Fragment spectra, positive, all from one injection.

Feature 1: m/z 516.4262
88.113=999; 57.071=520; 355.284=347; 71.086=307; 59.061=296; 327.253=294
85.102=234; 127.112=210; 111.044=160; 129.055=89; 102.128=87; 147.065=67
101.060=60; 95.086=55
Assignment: Ion formula C29H58NO6+; adduct and structure open. Retention time: 275 s.
Peaks: 355.284 = C21H39O4+ | 327.253 = C19H35O4+ | 147.065 = C6H11O4+ | 129.055 = C6H9O3+ | 127.112 = C8H15O+ | 111.044 = C6H7O2+ | 101.060 = C5H9O2+ | 95.086 = C7H11+ | 85.102 = C6H13+ | 71.086 = C5H11+ | 57.071 = C4H9+

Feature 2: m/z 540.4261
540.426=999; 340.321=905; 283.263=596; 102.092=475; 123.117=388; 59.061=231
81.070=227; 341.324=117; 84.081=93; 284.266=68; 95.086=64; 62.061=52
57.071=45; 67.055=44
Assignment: Likely formula C31H57NO6 ([M+H]+, ion C31H58NO6+). Retention time: 267 s.
Ranked candidates for C31H57NO6 [M+H]+: CCCCCCCCCCCCCCCC(=O)OCCN1C(C)(C)CC(OC(=O)CCC(=O)O)CC1(C)C (in silico) 0.23 | other 0.77
Peaks: 540.426 = C31H58NO6+ (precursor) | 340.321 = C21H42NO2+ | 283.263 = C18H35O2+ | 123.117 = C9H15+ | 102.092 = C5H12NO+ | 95.086 = C7H11+ | 84.081 = C5H10N+ | 81.070 = C6H9+ | 67.055 = C5H7+ | 62.061 = C2H8NO+ | 57.071 = C4H9+

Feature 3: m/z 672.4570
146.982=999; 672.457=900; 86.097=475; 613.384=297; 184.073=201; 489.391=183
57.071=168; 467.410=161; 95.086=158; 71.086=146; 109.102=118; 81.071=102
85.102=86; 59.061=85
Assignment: Ion formula C34H68NNaO8P+; adduct and structure open. Class: Glycerophospholipids. Retention time: 265 s.
Peaks: 672.457 = C34H68NNaO8P+ (precursor) | 613.384 = C31H59NaO8P+ (C3H9N lost) | 146.982 = C2H5NaO4P+ | 109.102 = C8H13+ | 95.086 = C7H11+ | 86.097 = C5H12N+ | 85.102 = C6H13+ | 81.071 = C6H9+ | 71.086 = C5H11+ | 57.071 = C4H9+

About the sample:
Species: Homo sapiens
Material: plasma
Extract: chloroform/methanol (2:1)
Study: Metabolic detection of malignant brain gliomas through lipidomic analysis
